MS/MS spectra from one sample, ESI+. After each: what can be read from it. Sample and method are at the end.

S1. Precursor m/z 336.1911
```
86.096 | 36 C5H12N+;
87.100 | 5;
120.079 | 52 C8H10N+;
121.082 | 7;
143.117 | 100 C7H15N2O+;
144.122 | 5;
149.056 | 5;
166.084 | 13;
171.110 | 7
```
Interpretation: Ion C17H26N3O4+, likely [M+H]+ of C17H25N3O4; structure open. Elutes at 3.8 min.
Chance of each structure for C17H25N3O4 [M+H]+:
Gly-Leu-Phe, CC(C)CC(NC(=O)CN)C(=O)NC(Cc1ccccc1)C(=O)O 0.20
Leu-Gly-Phe, CC(C)CC(N)C(=O)NCC(=O)NC(Cc1ccccc1)C(=O)O 0.05
Val-Ala-Phe, CC(NC(=O)C(N)C(C)C)C(=O)NC(Cc1ccccc1)C(=O)O 0.04
other 0.71

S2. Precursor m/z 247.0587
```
133.031 | 3;
161.022 | 5 C9H5O3+ (C4H6O2 lost);
177.004 | 2;
189.018 | 11;
217.012 | 100;
218.016 | 9;
232.035 | 14 C12H8O5+•;
233.038 | 3;
235.022 | 12;
247.058 | 9 C13H11O5+ (precursor)
```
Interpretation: [M+H]+, C13H10O5, COc1c2ccoc2c(OC)c2oc(=O)ccc12, Isopimpinellin [level 2]. Elutes at 5.2 min.

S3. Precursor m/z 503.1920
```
133.061 | 11;
137.059 | 100 C8H9O2+;
138.060 | 11;
161.059 | 25 C10H9O2+;
162.063 | 5;
175.074 | 39 C11H11O2+;
187.074 | 24 C12H11O2+;
199.074 | 14 C13H11O2+;
231.078 | 7 C17H11O+;
247.075 | 15 C17H11O2+;
251.105 | 45 C17H15O2+;
252.109 | 13;
260.083 | 6;
263.105 | 12 C18H15O2+;
279.100 | 27 C18H15O3+;
280.106 | 13;
291.102 | 22 C19H15O3+;
292.103 | 9;
296.105 | 8;
311.128 | 36 C19H19O4+;
312.132 | 9;
323.124 | 11 C20H19O4+
```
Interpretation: The ion is C26H31O10+. Likely class: 2-arylbenzofuran flavonoids. Elutes at 3.8 min.

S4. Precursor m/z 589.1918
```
127.038 | 8;
137.059 | 100 C8H9O2+;
138.062 | 8;
161.059 | 21 C10H9O2+;
162.061 | 5;
175.076 | 31 C11H11O2+;
176.079 | 7;
187.075 | 12 C12H11O2+;
247.072 | 6;
251.105 | 16 C17H15O2+;
263.103 | 5;
279.101 | 29 C18H15O3+;
291.103 | 14;
292.106 | 9;
293.042 | 12;
309.111 | 6;
311.126 | 64 C19H19O4+;
312.132 | 11;
317.085 | 26 C13H17O9+;
318.088 | 5;
323.129 | 23;
587.136 | 29
```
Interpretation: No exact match. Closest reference: Dehydrodiconiferyl alcohol 4-O-beta-D-glucopyranoside, COc1cc(C2Oc3c(OC)cc(C=CCO)cc3C2CO)ccc1OC1OC(CO)C(O)C(O)C1O ([M+H-H2O]+ 503.1912), shifted by +86.0004 (+C3H2O3). Ion formula C29H33O13+. Treat the relationship as a lead only. Elutes at 4.0 min.

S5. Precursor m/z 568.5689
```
253.273 | 6;
264.267 | 8 C18H34N+;
265.249 | 6;
270.276 | 9;
271.283 | 8;
282.279 | 84 C18H36NO+;
283.281 | 11;
284.284 | 6;
300.290 | 100 C18H38NO2+;
301.291 | 21;
310.306 | 11;
312.327 | 20 C20H42NO+;
568.567 | 38 C36H74NO3+ (precursor)
```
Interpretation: The ion is C36H74NO3+. Elutes at 9.2 min.

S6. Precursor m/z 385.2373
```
91.054 | 13 C7H7+;
93.069 | 10 C7H9+;
105.070 | 13 C8H9+;
107.085 | 4 C8H11+;
119.085 | 6 C9H11+;
123.043 | 6 C7H7O2+;
133.065 | 5 C9H9O+;
137.059 | 81 C8H9O2+;
138.061 | 6;
147.116 | 90 C11H15+;
148.119 | 9;
157.102 | 5;
165.126 | 4 C11H17O+;
175.111 | 74 C12H15O+;
176.114 | 8;
193.122 | 76 C12H17O2+;
194.125 | 9;
321.223 | 4;
339.229 | 15 C23H31O2+ (CH2O2 lost);
349.216 | 7 C24H29O2+ (2 H2O lost);
367.227 | 11 C24H31O3+ (H2O lost);
385.238 | 100 C24H33O4+ (precursor)
```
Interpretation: The ion is C24H33O4+. Elutes at 7.3 min.

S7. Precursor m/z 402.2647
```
91.054 | 3;
93.070 | 4;
105.069 | 7 C8H9+;
119.084 | 3;
123.042 | 3;
137.060 | 36 C8H9O2+;
138.063 | 3;
147.117 | 32;
148.117 | 5;
165.125 | 2;
175.111 | 45 C12H15O+;
176.115 | 10;
191.108 | 3;
193.122 | 42 C12H17O2+;
194.125 | 8;
215.103 | 6;
283.266 | 4;
349.217 | 6 C24H29O2+ (2 H2O + NH3 lost);
367.230 | 7;
385.237 | 100 C24H33O4+ (NH3 lost);
386.242 | 28;
387.241 | 4
```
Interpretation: Ion C24H36NO4+, likely [M+NH4]+ of C24H32O4; structure open. Elutes at 7.4 min.
Chance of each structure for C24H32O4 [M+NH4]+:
CCCC=C1OC(=O)C2=CC(C3CCC4=C(C3)C(=O)OC4CCCC)CCC12 0.09
CCCC1C2(OC(=O)C3=C2CCCC3)C(CCC)C12OC(=O)C1=C2CCCC1 0.04
other 0.87

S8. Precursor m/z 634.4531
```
89.060 | 45 C4H9O2+;
121.064 | 24 C8H9O+;
133.084 | 79 C6H13O3+;
134.090 | 7;
147.081 | 14 C10H11O+;
149.094 | 8;
163.110 | 8 C11H15O+;
165.090 | 17 C10H13O2+;
177.112 | 43 C8H17O4+;
191.107 | 7 C12H15O2+;
209.116 | 18 C12H17O3+;
221.136 | 12;
247.206 | 94 C17H27O+;
248.209 | 16;
273.218 | 9 C19H29O+;
291.232 | 100 C19H31O2+;
292.235 | 30;
335.256 | 15 C21H35O3+;
491.285 | 13 C24H43O10+;
617.428 | 37;
618.428 | 23;
634.453 | 35 C33H64NO10+ (precursor)
```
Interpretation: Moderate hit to Nonoxynol-9, CCCCCCCCCc1ccc(OCCOCCOCCOCCOCCOCCOCCOCCOCCO)cc1; C33H60O10 as [M+NH4]+. The formula is firmer than the structure. Elutes at 7.6 min.

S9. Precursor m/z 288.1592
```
135.043 | 100 C8H7O2+;
136.047 | 6;
138.090 | 17;
149.010 | 5;
288.158 | 36 C17H22NO3+ (precursor)
```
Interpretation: The ion is C17H22NO3+. Elutes at 5.9 min.

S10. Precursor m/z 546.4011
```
85.101 | 9 C6H13+;
89.059 | 29;
121.065 | 42 C8H9O+;
133.085 | 76;
147.080 | 22 C10H11O+;
149.096 | 9 C10H13O+;
163.111 | 10 C11H15O+;
165.091 | 50 C10H13O2+;
177.113 | 22;
209.117 | 22 C12H17O3+;
221.137 | 8;
247.205 | 100 C17H27O+;
248.209 | 23;
291.230 | 89 C19H31O2+;
292.235 | 21;
315.179 | 9 C16H27O6+;
335.256 | 14;
403.230 | 34 C20H35O8+;
404.238 | 9;
529.373 | 31 C29H53O8+ (NH3 lost);
530.380 | 9;
546.397 | 8 C29H56NO8+ (precursor)
```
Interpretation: The ion is C29H56NO8+. Elutes at 7.7 min.

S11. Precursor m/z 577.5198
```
79.054 | 3 C6H7+;
81.072 | 5;
95.085 | 11 C7H11+;
97.102 | 4 C7H13+;
98.104 | 3;
109.101 | 12 C8H13+;
111.116 | 6 C8H15+;
121.101 | 11 C9H13+;
123.116 | 8 C9H15+;
135.118 | 7;
136.120 | 3;
149.133 | 6 C11H17+;
151.148 | 4 C11H19+;
153.129 | 5;
165.161 | 3;
239.236 | 11 C16H31O+;
240.248 | 4;
265.251 | 15 C18H33O+;
575.408 | 4;
575.502 | 8;
577.519 | 100 C37H69O4+ (precursor)
```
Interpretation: The ion is C37H69O4+. Elutes at 10.3 min.

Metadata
Source given for the study: food metagenome
Instrument: maXis
Method: dilution 1x
Material: celery
Study: GFOP - subsets - Qemistree
